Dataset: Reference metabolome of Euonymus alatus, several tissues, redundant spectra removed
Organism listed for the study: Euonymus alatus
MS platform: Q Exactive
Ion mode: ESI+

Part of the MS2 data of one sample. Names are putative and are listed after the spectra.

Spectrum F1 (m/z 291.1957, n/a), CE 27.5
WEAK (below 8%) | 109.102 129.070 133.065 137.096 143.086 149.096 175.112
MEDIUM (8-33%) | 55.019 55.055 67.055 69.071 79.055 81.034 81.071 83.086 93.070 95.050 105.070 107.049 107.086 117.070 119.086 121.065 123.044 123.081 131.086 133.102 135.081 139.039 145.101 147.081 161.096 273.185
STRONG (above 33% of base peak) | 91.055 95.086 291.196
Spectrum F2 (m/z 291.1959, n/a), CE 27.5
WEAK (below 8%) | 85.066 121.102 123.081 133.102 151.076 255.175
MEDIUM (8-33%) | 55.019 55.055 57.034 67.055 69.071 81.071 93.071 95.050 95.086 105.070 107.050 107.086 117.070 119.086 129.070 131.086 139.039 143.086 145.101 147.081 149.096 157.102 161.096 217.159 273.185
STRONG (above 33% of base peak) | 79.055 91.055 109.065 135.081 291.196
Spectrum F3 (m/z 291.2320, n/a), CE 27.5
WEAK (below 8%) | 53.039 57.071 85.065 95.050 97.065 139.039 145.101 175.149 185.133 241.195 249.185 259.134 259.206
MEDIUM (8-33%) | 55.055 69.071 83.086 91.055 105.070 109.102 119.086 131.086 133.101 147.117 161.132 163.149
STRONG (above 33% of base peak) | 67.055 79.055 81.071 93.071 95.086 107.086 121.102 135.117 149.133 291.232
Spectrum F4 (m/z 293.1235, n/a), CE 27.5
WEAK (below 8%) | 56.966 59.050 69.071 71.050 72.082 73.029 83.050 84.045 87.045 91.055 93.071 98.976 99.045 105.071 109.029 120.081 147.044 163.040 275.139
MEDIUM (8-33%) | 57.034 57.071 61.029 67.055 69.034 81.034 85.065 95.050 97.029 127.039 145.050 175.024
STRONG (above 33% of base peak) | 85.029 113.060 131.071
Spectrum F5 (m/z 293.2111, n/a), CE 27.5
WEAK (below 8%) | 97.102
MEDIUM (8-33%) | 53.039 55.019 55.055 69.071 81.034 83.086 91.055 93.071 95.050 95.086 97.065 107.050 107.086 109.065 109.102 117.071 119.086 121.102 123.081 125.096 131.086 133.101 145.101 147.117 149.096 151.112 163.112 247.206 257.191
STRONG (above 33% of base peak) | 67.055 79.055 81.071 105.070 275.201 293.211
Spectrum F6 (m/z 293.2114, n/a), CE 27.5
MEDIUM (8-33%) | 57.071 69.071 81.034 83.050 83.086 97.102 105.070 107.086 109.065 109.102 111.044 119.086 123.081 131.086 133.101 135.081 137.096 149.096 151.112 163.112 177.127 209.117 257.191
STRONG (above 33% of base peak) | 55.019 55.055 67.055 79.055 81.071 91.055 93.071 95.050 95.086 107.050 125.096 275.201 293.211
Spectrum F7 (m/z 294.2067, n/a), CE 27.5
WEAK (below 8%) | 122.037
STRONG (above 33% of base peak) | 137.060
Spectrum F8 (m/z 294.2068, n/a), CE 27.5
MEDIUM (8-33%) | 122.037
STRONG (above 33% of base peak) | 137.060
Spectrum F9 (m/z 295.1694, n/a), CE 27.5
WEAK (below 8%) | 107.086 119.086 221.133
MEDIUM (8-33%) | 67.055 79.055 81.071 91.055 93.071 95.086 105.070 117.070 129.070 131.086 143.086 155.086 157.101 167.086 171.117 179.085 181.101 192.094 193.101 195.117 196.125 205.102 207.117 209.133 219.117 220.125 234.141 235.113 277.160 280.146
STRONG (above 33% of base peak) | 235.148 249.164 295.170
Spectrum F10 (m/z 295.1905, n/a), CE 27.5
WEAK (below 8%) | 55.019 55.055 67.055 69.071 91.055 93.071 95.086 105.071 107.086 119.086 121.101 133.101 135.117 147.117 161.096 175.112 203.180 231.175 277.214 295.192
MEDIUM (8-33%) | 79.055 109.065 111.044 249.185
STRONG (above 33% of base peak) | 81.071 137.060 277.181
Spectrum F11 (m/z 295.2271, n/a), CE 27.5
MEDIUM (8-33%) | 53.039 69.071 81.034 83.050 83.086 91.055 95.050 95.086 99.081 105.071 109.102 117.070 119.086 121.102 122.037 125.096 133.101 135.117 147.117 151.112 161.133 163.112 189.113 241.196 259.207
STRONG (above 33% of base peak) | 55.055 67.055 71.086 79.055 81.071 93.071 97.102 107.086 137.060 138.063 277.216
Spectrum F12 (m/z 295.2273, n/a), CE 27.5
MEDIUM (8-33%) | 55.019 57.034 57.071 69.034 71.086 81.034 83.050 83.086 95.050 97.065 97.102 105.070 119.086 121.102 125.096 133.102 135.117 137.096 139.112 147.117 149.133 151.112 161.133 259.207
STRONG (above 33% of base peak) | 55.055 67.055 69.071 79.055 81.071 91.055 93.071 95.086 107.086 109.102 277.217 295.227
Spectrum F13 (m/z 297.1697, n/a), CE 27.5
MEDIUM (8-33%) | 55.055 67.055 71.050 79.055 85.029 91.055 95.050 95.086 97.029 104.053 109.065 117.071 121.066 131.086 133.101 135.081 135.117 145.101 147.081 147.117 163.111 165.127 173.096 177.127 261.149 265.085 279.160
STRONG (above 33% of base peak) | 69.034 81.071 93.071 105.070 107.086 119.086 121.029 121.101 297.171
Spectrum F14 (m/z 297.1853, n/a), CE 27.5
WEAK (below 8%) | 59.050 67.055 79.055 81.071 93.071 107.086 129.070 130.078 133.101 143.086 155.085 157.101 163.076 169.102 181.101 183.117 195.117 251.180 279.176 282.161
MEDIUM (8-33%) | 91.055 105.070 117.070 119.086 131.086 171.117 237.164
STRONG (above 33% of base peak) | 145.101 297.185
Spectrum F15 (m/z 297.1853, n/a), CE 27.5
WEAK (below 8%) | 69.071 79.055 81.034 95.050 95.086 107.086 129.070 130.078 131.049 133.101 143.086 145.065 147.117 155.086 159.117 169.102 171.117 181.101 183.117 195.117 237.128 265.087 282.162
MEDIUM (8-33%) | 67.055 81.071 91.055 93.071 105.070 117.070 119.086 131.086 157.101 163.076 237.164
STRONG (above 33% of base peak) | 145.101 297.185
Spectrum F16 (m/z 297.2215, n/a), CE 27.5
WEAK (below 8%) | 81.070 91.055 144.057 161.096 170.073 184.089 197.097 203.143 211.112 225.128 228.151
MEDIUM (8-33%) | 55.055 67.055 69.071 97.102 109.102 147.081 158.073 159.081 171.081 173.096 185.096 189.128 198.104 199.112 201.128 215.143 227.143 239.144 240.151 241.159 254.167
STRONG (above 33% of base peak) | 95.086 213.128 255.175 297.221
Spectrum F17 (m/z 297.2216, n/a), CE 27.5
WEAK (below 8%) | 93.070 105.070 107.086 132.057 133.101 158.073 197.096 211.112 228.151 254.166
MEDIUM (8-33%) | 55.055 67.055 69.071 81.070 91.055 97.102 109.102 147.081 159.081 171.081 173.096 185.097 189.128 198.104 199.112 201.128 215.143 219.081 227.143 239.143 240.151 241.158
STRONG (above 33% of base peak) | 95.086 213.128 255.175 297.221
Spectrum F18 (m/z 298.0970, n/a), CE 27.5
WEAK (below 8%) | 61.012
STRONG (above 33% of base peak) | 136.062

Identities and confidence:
F1 (291.1957): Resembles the [M+H-H2O]+ spectrum of FA 18:3;O2 (m/z 293.2111); the precursor differs by -H2. That gives C18H27O3+. The formula is firmer than the structure.
Peaks: 55.019 C3H3O+; 55.055 C4H7+; 67.055 C5H7+; 69.071 C5H9+; 79.055 C6H7+; 81.034 C5H5O+; 81.071 C6H9+; 83.086 C6H11+; 91.055 C7H7+; 93.070 C7H9+; 95.050 C6H7O+; 95.086 C7H11+; 105.070 C8H9+; 107.049 C7H7O+; 107.086 C8H11+; 109.102 C8H13+; 117.070 C9H9+; 119.086 C9H11+; 121.065 C8H9O+; 123.081 C8H11O+; 129.070 C10H9+; 131.086 C10H11+; 133.065 C9H9O+; 133.102 C10H13+; 135.081 C9H11O+; 137.096 C9H13O+; 143.086 C11H11+; 145.101 C11H13+; 147.081 C10H11O+; 149.096 C10H13O+; 161.096 C11H13O+; 175.112 C12H15O+; 273.185 C18H25O2+ loss of H2O; 291.196 C18H27O3+ precursor
F2 (291.1959): Composition C18H27O3+; not identified further.
Peaks: 55.019 C3H3O+; 55.055 C4H7+; 57.034 C3H5O+; 67.055 C5H7+; 69.071 C5H9+; 79.055 C6H7+; 81.071 C6H9+; 85.066 C5H9O+; 91.055 C7H7+; 93.071 C7H9+; 95.050 C6H7O+; 95.086 C7H11+; 105.070 C8H9+; 107.050 C7H7O+; 107.086 C8H11+; 109.065 C7H9O+; 117.070 C9H9+; 119.086 C9H11+; 121.102 C9H13+; 123.081 C8H11O+; 129.070 C10H9+; 131.086 C10H11+; 133.102 C10H13+; 135.081 C9H11O+; 139.039 C7H7O3+; 143.086 C11H11+; 145.101 C11H13+; 147.081 C10H11O+; 149.096 C10H13O+; 151.076 C9H11O2+; 157.102 C12H13+; 161.096 C11H13O+; 217.159 C15H21O+ loss of C3H6O2; 255.175 C18H23O+ loss of 2 H2O; 273.185 C18H25O2+ loss of H2O; 291.196 C18H27O3+ precursor
F3 (291.2320): Composition C19H31O2+; not identified further. Class: Fatty Acyls.
Peaks: 53.039 C4H5+; 55.055 C4H7+; 57.071 C4H9+; 67.055 C5H7+; 69.071 C5H9+; 79.055 C6H7+; 81.071 C6H9+; 83.086 C6H11+; 85.065 C5H9O+; 91.055 C7H7+; 93.071 C7H9+; 95.050 C6H7O+; 95.086 C7H11+; 97.065 C6H9O+; 105.070 C8H9+; 107.086 C8H11+; 109.102 C8H13+; 119.086 C9H11+; 121.102 C9H13+; 131.086 C10H11+; 133.101 C10H13+; 135.117 C10H15+; 145.101 C11H13+; 147.117 C11H15+; 149.133 C11H17+; 161.132 C12H17+; 163.149 C12H19+; 175.149 C13H19+; 241.195 C18H25+ loss of CH6O2; 249.185 C16H25O2+ loss of C3H6; 259.206 C18H27O+ loss of CH4O; 291.232 C19H31O2+ precursor
F4 (293.1235): C12H21O8+; most likely C12H20O8 as [M+H]+. No structure assigned.
Peaks: 57.034 C3H5O+; 57.071 C4H9+; 61.029 C2H5O2+; 67.055 C5H7+; 69.034 C4H5O+; 69.071 C5H9+; 71.050 C4H7O+; 73.029 C3H5O2+; 81.034 C5H5O+; 83.050 C5H7O+; 85.029 C4H5O2+; 85.065 C5H9O+; 87.045 C4H7O2+; 91.055 C7H7+; 93.071 C7H9+; 95.050 C6H7O+; 97.029 C5H5O2+; 99.045 C5H7O2+; 105.071 C8H9+; 109.029 C6H5O2+; 113.060 C6H9O2+; 127.039 C6H7O3+; 131.071 C6H11O3+; 145.050 C6H9O4+; 147.044 C9H7O2+; 163.040 C9H7O3+; 175.024 C6H7O6+
Possible structures for C12H20O8 [M+H]+ (probability): CC1(C)COC(=O)C1OC1OC(CO)C(O)C(O)C1O (0.20); not listed (0.80)
F5 (293.2111): Composition C18H29O3+; not identified further.
Peaks: 53.039 C4H5+; 55.019 C3H3O+; 55.055 C4H7+; 67.055 C5H7+; 69.071 C5H9+; 79.055 C6H7+; 81.034 C5H5O+; 81.071 C6H9+; 83.086 C6H11+; 91.055 C7H7+; 93.071 C7H9+; 95.050 C6H7O+; 95.086 C7H11+; 97.065 C6H9O+; 97.102 C7H13+; 105.070 C8H9+; 107.050 C7H7O+; 107.086 C8H11+; 109.065 C7H9O+; 109.102 C8H13+; 117.071 C9H9+; 119.086 C9H11+; 121.102 C9H13+; 123.081 C8H11O+; 125.096 C8H13O+; 131.086 C10H11+; 133.101 C10H13+; 145.101 C11H13+; 147.117 C11H15+; 149.096 C10H13O+; 151.112 C10H15O+; 163.112 C11H15O+; 247.206 C17H27O+ loss of CH2O2; 257.191 C18H25O+ loss of 2 H2O; 275.201 C18H27O2+ loss of H2O; 293.211 C18H29O3+ precursor
F6 (293.2114): Composition C18H29O3+; not identified further.
Peaks: 55.019 C3H3O+; 55.055 C4H7+; 57.071 C4H9+; 67.055 C5H7+; 69.071 C5H9+; 79.055 C6H7+; 81.034 C5H5O+; 81.071 C6H9+; 83.050 C5H7O+; 83.086 C6H11+; 91.055 C7H7+; 93.071 C7H9+; 95.050 C6H7O+; 95.086 C7H11+; 97.102 C7H13+; 105.070 C8H9+; 107.050 C7H7O+; 107.086 C8H11+; 109.065 C7H9O+; 109.102 C8H13+; 111.044 C6H7O2+; 119.086 C9H11+; 123.081 C8H11O+; 125.096 C8H13O+; 131.086 C10H11+; 133.101 C10H13+; 135.081 C9H11O+; 137.096 C9H13O+; 149.096 C10H13O+; 151.112 C10H15O+; 163.112 C11H15O+; 177.127 C12H17O+; 209.117 C12H17O3+ loss of C6H12; 257.191 C18H25O+ loss of 2 H2O; 275.201 C18H27O2+ loss of H2O; 293.211 C18H29O3+ precursor
F7 (294.2067): Composition C17H28NO3+; not identified further.
Peaks: 137.060 C8H9O2+
F8 (294.2068): Composition C17H28NO3+; not identified further.
Peaks: 137.060 C8H9O2+
F9 (295.1694): Composition C20H23O2+; not identified further.
Peaks: 67.055 C5H7+; 79.055 C6H7+; 81.071 C6H9+; 91.055 C7H7+; 93.071 C7H9+; 95.086 C7H11+; 105.070 C8H9+; 107.086 C8H11+; 117.070 C9H9+; 119.086 C9H11+; 129.070 C10H9+; 131.086 C10H11+; 143.086 C11H11+; 155.086 C12H11+; 157.101 C12H13+; 167.086 C13H11+; 171.117 C13H15+; 179.085 C14H11+; 181.101 C14H13+; 192.094 C15H12+•; 193.101 C15H13+; 195.117 C15H15+; 196.125 C15H16+•; 205.102 C16H13+ loss of C4H10O2; 207.117 C16H15+ loss of C4H8O2; 209.133 C16H17+ loss of C4H6O2; 219.117 C17H15+ loss of C3H8O2; 220.125 C17H16+•; 221.133 C17H17+ loss of C3H6O2; 234.141 C18H18+•; 235.113 C17H15O+ loss of C3H8O; 235.148 C18H19+ loss of C2H4O2; 249.164 C19H21+ loss of CH2O2; 277.160 C20H21O+ loss of H2O; 295.170 C20H23O2+ precursor
F10 (295.1905): C17H27O4+; most likely C17H26O4 as [M+H]+. No structure assigned.
Peaks: 55.019 C3H3O+; 55.055 C4H7+; 67.055 C5H7+; 69.071 C5H9+; 79.055 C6H7+; 81.071 C6H9+; 91.055 C7H7+; 93.071 C7H9+; 95.086 C7H11+; 105.071 C8H9+; 107.086 C8H11+; 109.065 C7H9O+; 111.044 C6H7O2+; 119.086 C9H11+; 121.101 C9H13+; 133.101 C10H13+; 135.117 C10H15+; 137.060 C8H9O2+; 147.117 C11H15+; 161.096 C11H13O+; 175.112 C12H15O+; 203.180 C15H23+ loss of C2H4O4; 231.175 C16H23O+ loss of CH2O2 + H2O; 249.185 C16H25O2+ loss of CH2O2; 277.181 C17H25O3+ loss of H2O; 295.192 C17H27O4+ precursor
F11 (295.2271): Composition C18H31O3+; not identified further.
Peaks: 53.039 C4H5+; 55.055 C4H7+; 67.055 C5H7+; 69.071 C5H9+; 71.086 C5H11+; 79.055 C6H7+; 81.034 C5H5O+; 81.071 C6H9+; 83.050 C5H7O+; 83.086 C6H11+; 91.055 C7H7+; 93.071 C7H9+; 95.050 C6H7O+; 95.086 C7H11+; 97.102 C7H13+; 99.081 C6H11O+; 105.071 C8H9+; 107.086 C8H11+; 109.102 C8H13+; 117.070 C9H9+; 119.086 C9H11+; 121.102 C9H13+; 125.096 C8H13O+; 133.101 C10H13+; 135.117 C10H15+; 137.060 C8H9O2+; 147.117 C11H15+; 151.112 C10H15O+; 161.133 C12H17+; 163.112 C11H15O+; 241.196 C18H25+ loss of 3 H2O; 259.207 C18H27O+ loss of 2 H2O; 277.216 C18H29O2+ loss of H2O
F12 (295.2273): Composition C18H31O3+; not identified further.
Peaks: 55.019 C3H3O+; 55.055 C4H7+; 57.034 C3H5O+; 57.071 C4H9+; 67.055 C5H7+; 69.034 C4H5O+; 69.071 C5H9+; 71.086 C5H11+; 79.055 C6H7+; 81.034 C5H5O+; 81.071 C6H9+; 83.050 C5H7O+; 83.086 C6H11+; 91.055 C7H7+; 93.071 C7H9+; 95.050 C6H7O+; 95.086 C7H11+; 97.065 C6H9O+; 97.102 C7H13+; 105.070 C8H9+; 107.086 C8H11+; 109.102 C8H13+; 119.086 C9H11+; 121.102 C9H13+; 125.096 C8H13O+; 133.102 C10H13+; 135.117 C10H15+; 137.096 C9H13O+; 139.112 C9H15O+; 147.117 C11H15+; 149.133 C11H17+; 151.112 C10H15O+; 161.133 C12H17+; 259.207 C18H27O+ loss of 2 H2O; 277.217 C18H29O2+ loss of H2O; 295.227 C18H31O3+ precursor
F13 (297.1697): Composition C16H25O5+; not identified further.
Peaks: 55.055 C4H7+; 67.055 C5H7+; 69.034 C4H5O+; 71.050 C4H7O+; 79.055 C6H7+; 81.071 C6H9+; 85.029 C4H5O2+; 91.055 C7H7+; 93.071 C7H9+; 95.050 C6H7O+; 95.086 C7H11+; 97.029 C5H5O2+; 105.070 C8H9+; 107.086 C8H11+; 109.065 C7H9O+; 117.071 C9H9+; 119.086 C9H11+; 121.029 C7H5O2+; 121.066 C8H9O+; 121.101 C9H13+; 131.086 C10H11+; 133.101 C10H13+; 135.081 C9H11O+; 135.117 C10H15+; 145.101 C11H13+; 147.081 C10H11O+; 147.117 C11H15+; 163.111 C11H15O+; 165.127 C11H17O+; 177.127 C12H17O+; 261.149 C16H21O3+ loss of 2 H2O; 279.160 C16H23O4+ loss of H2O; 297.171 C16H25O5+ precursor
F14 (297.1853): Composition C20H25O2+; not identified further.
Peaks: 59.050 C3H7O+; 67.055 C5H7+; 79.055 C6H7+; 81.071 C6H9+; 91.055 C7H7+; 93.071 C7H9+; 105.070 C8H9+; 107.086 C8H11+; 117.070 C9H9+; 119.086 C9H11+; 129.070 C10H9+; 131.086 C10H11+; 133.101 C10H13+; 143.086 C11H11+; 145.101 C11H13+; 155.085 C12H11+; 157.101 C12H13+; 163.076 C10H11O2+; 169.102 C13H13+; 171.117 C13H15+; 181.101 C14H13+; 183.117 C14H15+; 195.117 C15H15+; 237.164 C18H21+ loss of C2H4O2; 251.180 C19H23+ loss of CH2O2; 279.176 C20H23O+ loss of H2O; 297.185 C20H25O2+ precursor
F15 (297.1853): Composition C20H25O2+; not identified further.
Peaks: 67.055 C5H7+; 69.071 C5H9+; 79.055 C6H7+; 81.034 C5H5O+; 81.071 C6H9+; 91.055 C7H7+; 93.071 C7H9+; 95.050 C6H7O+; 95.086 C7H11+; 105.070 C8H9+; 107.086 C8H11+; 117.070 C9H9+; 119.086 C9H11+; 129.070 C10H9+; 131.049 C9H7O+; 131.086 C10H11+; 133.101 C10H13+; 143.086 C11H11+; 145.065 C10H9O+; 145.101 C11H13+; 147.117 C11H15+; 155.086 C12H11+; 157.101 C12H13+; 159.117 C12H15+; 163.076 C10H11O2+; 169.102 C13H13+; 171.117 C13H15+; 181.101 C14H13+; 183.117 C14H15+; 195.117 C15H15+; 237.128 C17H17O+ loss of C3H8O; 237.164 C18H21+ loss of C2H4O2; 282.162 C19H22O2+•; 297.185 C20H25O2+ precursor
F16 (297.2215): Composition C21H29O+; not identified further.
Peaks: 55.055 C4H7+; 67.055 C5H7+; 69.071 C5H9+; 81.070 C6H9+; 91.055 C7H7+; 95.086 C7H11+; 97.102 C7H13+; 109.102 C8H13+; 147.081 C10H11O+; 158.073 C11H10O+•; 159.081 C11H11O+; 161.096 C11H13O+; 171.081 C12H11O+; 173.096 C12H13O+; 184.089 C13H12O+•; 185.096 C13H13O+; 189.128 C13H17O+; 197.097 C14H13O+; 198.104 C14H14O+•; 199.112 C14H15O+ loss of C7H14; 201.128 C14H17O+ loss of C7H12; 203.143 C14H19O+ loss of C7H10; 211.112 C15H15O+ loss of C6H14; 213.128 C15H17O+ loss of C6H12; 215.143 C15H19O+ loss of C6H10; 225.128 C16H17O+ loss of C5H12; 227.143 C16H19O+ loss of C5H10; 228.151 C16H20O+•; 239.144 C17H19O+ loss of C4H10; 240.151 C17H20O+•; 241.159 C17H21O+ loss of C4H8; 254.167 C18H22O+•; 255.175 C18H23O+ loss of C3H6; 297.221 C21H29O+ precursor
F17 (297.2216): Composition C21H29O+; not identified further.
Peaks: 55.055 C4H7+; 67.055 C5H7+; 69.071 C5H9+; 81.070 C6H9+; 91.055 C7H7+; 93.070 C7H9+; 95.086 C7H11+; 97.102 C7H13+; 105.070 C8H9+; 107.086 C8H11+; 109.102 C8H13+; 132.057 C9H8O+•; 133.101 C10H13+; 147.081 C10H11O+; 158.073 C11H10O+•; 159.081 C11H11O+; 171.081 C12H11O+; 173.096 C12H13O+; 185.097 C13H13O+; 189.128 C13H17O+; 197.096 C14H13O+; 198.104 C14H14O+•; 199.112 C14H15O+ loss of C7H14; 201.128 C14H17O+ loss of C7H12; 211.112 C15H15O+ loss of C6H14; 213.128 C15H17O+ loss of C6H12; 215.143 C15H19O+ loss of C6H10; 227.143 C16H19O+ loss of C5H10; 228.151 C16H20O+•; 239.143 C17H19O+ loss of C4H10; 255.175 C18H23O+ loss of C3H6; 297.221 C21H29O+ precursor
F18 (298.0970): Level 2: 5'-methylthioadenosine | C11H15N5O3S | [M+H]+ | CSCC1OC(n2cnc3c(N)ncnc32)C(O)C1O.
Peaks: 61.012 C2H5S+; 136.062 C5H6N5+ protonated adenine
